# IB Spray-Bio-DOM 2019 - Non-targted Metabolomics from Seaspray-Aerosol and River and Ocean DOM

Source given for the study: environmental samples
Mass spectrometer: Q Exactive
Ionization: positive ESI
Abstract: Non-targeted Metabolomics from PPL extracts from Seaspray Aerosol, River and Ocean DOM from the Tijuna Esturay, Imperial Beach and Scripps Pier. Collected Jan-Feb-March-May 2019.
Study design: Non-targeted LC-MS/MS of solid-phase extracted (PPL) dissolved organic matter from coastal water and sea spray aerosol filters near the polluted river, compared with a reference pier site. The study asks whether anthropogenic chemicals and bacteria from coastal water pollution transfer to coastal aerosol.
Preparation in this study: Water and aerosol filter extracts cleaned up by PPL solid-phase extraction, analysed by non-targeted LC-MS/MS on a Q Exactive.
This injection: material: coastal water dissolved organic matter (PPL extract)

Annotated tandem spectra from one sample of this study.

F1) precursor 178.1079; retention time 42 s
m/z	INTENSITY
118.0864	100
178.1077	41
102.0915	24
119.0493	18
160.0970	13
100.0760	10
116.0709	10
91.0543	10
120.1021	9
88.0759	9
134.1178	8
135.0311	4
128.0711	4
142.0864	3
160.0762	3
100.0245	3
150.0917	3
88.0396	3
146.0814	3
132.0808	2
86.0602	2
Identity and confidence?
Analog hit: 2-Amino-4-ethoxy-3-hydroxybutanoic acid | CCOCC(O)C(N)C(=O)O | [M+H]+ | delta +14.0157 | +CH2. That gives C7H15NO4 ([M+H]+). Treat the relationship as a lead only.
Peaks: m/z 178.1077 C7H16NO4+ precursor | m/z 160.0970 C7H14NO3+ | m/z 146.0814 C6H12NO3+ | m/z 142.0864 C7H12NO2+ | m/z 128.0711 C6H10NO2+ | m/z 118.0864 C5H12NO2+ | m/z 116.0709 C5H10NO2+ | m/z 102.0915 C5H12NO+ | m/z 100.0760 C5H10NO+ | m/z 88.0759 C4H10NO+ | m/z 88.0396 C3H6NO2+ | m/z 86.0602 C4H8NO+

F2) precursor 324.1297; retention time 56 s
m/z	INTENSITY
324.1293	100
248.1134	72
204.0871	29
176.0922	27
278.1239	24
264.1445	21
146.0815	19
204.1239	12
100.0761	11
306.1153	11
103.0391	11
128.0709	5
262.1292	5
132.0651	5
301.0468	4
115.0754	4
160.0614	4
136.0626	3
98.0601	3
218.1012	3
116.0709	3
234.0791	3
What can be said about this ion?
C12H22NO9+; most likely C12H21NO9 as [M+H]+. No structure assigned. Estimated probability 0.76.
Peaks: m/z 324.1293 C12H22NO9+ precursor | m/z 278.1239 C11H20NO7+ | m/z 262.1292 C11H20NO6+ | m/z 248.1134 C10H18NO6+ | m/z 204.1239 C9H18NO4+ | m/z 204.0871 C8H14NO5+ | m/z 176.0922 C7H14NO4+ | m/z 160.0614 C6H10NO4+ | m/z 146.0815 C6H12NO3+ | m/z 132.0651 C5H10NO3+ | m/z 128.0709 C6H10NO2+ | m/z 116.0709 C5H10NO2+ | m/z 115.0754 C6H11O2+ | m/z 103.0391 C4H7O3+ | m/z 100.0761 C5H10NO+ | m/z 98.0601 C5H8NO+

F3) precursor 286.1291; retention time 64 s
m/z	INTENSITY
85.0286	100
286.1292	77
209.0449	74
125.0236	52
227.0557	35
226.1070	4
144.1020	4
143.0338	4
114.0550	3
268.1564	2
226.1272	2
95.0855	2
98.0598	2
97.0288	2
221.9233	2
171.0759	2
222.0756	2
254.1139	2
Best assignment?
Composition C13H20NO6+; not identified further. Estimated probability 0.99.
Peaks: m/z 286.1292 C13H20NO6+ precursor | m/z 227.0557 C10H11O6+ | m/z 226.1070 C11H16NO4+ | m/z 209.0449 C10H9O5+ | m/z 125.0236 C6H5O3+ | m/z 85.0286 C4H5O2+

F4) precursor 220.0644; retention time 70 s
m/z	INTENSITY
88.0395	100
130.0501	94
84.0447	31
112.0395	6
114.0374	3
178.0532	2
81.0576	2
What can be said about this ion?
C8H14NO4S+; most likely C8H13NO4S as [M+H]+. No structure assigned. Estimated probability 0.97.
Peaks: m/z 130.0501 C5H8NO3+ | m/z 112.0395 C5H6NO2+ | m/z 88.0395 C3H6NO2+ | m/z 84.0447 C4H6NO+
Ranked candidates for C8H13NO4S [M+H]+: N-acetylalliin, C=CCS(=O)CC(NC(C)=O)C(=O)O, p=0.13 | something else, p=0.87

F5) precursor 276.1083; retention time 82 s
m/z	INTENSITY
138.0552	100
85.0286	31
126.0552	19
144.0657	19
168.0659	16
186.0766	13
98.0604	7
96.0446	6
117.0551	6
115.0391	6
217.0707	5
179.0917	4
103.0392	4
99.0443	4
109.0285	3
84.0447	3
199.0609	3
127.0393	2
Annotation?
Composition C11H18NO7+; not identified further. Estimated probability 1.00.
Peaks: m/z 217.0707 C9H13O6+ | m/z 186.0766 C8H12NO4+ | m/z 179.0917 C7H15O5+ | m/z 168.0659 C8H10NO3+ | m/z 144.0657 C6H10NO3+ | m/z 138.0552 C7H8NO2+ | m/z 126.0552 C6H8NO2+ | m/z 117.0551 C5H9O3+ | m/z 115.0391 C5H7O3+ | m/z 103.0392 C4H7O3+ | m/z 98.0604 C5H8NO+ | m/z 96.0446 C5H6NO+ | m/z 85.0286 C4H5O2+

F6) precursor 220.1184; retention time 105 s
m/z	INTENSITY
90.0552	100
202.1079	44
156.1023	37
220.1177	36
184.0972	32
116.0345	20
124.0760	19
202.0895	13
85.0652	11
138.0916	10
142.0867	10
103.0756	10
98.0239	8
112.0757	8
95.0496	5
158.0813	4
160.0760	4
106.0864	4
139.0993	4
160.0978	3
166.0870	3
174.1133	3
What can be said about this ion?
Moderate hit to pantothenic acid, CC(C)(CO)C(O)C(=O)NCCC(=O)O; C9H17NO5 as [M+H]+. The formula is firmer than the structure.
Peaks: m/z 220.1177 C9H18NO5+ precursor | m/z 202.1079 C9H16NO4+ | m/z 184.0972 C9H14NO3+ | m/z 174.1133 C8H16NO3+ | m/z 166.0870 C9H12NO2+ | m/z 160.0978 C7H14NO3+ | m/z 156.1023 C8H14NO2+ | m/z 142.0867 C7H12NO2+ | m/z 124.0760 C7H10NO+ | m/z 116.0345 C4H6NO3+ | m/z 103.0756 C5H11O2+ | m/z 98.0239 C4H4NO2+ | m/z 95.0496 C6H7O+ | m/z 90.0552 C3H8NO2+ | m/z 85.0652 C5H9O+

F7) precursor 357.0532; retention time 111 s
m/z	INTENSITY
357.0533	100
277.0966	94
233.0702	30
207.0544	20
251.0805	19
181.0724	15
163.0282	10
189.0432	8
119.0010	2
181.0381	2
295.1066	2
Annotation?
Unassigned.

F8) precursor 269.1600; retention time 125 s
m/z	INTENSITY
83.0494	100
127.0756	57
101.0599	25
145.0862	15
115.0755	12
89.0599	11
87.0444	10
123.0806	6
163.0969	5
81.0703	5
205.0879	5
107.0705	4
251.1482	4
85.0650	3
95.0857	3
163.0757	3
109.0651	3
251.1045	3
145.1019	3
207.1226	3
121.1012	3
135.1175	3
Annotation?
C11H25O7+; most likely C11H24O7 as [M+H]+. No structure assigned. Class: Organooxygen compounds. Estimated probability 0.96.
Peaks: m/z 163.0969 C7H15O4+ | m/z 145.0862 C7H13O3+ | m/z 127.0756 C7H11O2+ | m/z 123.0806 C8H11O+ | m/z 115.0755 C6H11O2+ | m/z 101.0599 C5H9O2+ | m/z 89.0599 C4H9O2+ | m/z 87.0444 C4H7O2+ | m/z 83.0494 C5H7O+ | m/z 81.0703 C6H9+
Ranked candidates for C11H24O7 [M+H]+: OCCOCCOCCOCC(CO)(CO)CO, p=0.14 | OCCOCC(CO)(COCCO)COCCO, p=0.03 | OCCOCCC(O)C(O)(CO)CCOCCO, p=0.03 | something else, p=0.80

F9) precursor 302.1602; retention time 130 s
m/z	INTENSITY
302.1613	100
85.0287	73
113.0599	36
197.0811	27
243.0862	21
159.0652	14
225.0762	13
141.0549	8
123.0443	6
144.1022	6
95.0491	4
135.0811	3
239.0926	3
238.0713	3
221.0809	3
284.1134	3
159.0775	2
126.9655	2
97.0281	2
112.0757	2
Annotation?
Level 3: CAR 7:2;O2 | C14H23NO6 | [M+H]+. Only the carbons, unsaturation and extra oxygens of the chain are known.
Peaks: m/z 302.1613 C14H24NO6+ precursor | m/z 243.0862 C11H15O6+ | m/z 225.0762 C11H13O5+ | m/z 197.0811 C10H13O4+ | m/z 159.0652 C7H11O4+ | m/z 144.1022 C7H14NO2+ | m/z 141.0549 C7H9O3+ | m/z 135.0811 C9H11O+ | m/z 123.0443 C7H7O2+ | m/z 113.0599 C6H9O2+ | m/z 95.0491 C6H7O+ | m/z 85.0287 C4H5O2+

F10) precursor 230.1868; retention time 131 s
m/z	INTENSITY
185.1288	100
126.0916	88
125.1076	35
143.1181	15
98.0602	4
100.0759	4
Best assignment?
Composition C11H24N3O2+; not identified further. Estimated probability 0.98.
Peaks: m/z 185.1288 C9H17N2O2+ | m/z 143.1181 C7H15N2O+ | m/z 126.0916 C7H12NO+ | m/z 125.1076 C7H13N2+ | m/z 100.0759 C5H10NO+ | m/z 98.0602 C5H8NO+

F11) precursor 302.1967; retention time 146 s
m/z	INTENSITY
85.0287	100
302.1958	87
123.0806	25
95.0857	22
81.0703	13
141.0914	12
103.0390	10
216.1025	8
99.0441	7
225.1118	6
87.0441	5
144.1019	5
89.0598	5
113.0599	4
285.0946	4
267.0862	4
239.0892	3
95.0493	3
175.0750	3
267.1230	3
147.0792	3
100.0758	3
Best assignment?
[M+H]+ of CAR 8:1;O, C15H27NO5 (rule-based lipid annotation). The places of the oxygens and of any double bond are not determined.
Peaks: m/z 302.1958 C15H28NO5+ precursor | m/z 225.1118 C12H17O4+ | m/z 144.1019 C7H14NO2+ | m/z 141.0914 C8H13O2+ | m/z 123.0806 C8H11O+ | m/z 113.0599 C6H9O2+ | m/z 103.0390 C4H7O3+ | m/z 99.0441 C5H7O2+ | m/z 95.0857 C7H11+ | m/z 89.0598 C4H9O2+ | m/z 87.0441 C4H7O2+ | m/z 85.0287 C4H5O2+ | m/z 81.0703 C6H9+

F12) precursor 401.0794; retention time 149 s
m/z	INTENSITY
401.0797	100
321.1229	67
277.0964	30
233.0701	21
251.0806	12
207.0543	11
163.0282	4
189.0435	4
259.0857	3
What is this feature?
Unassigned.
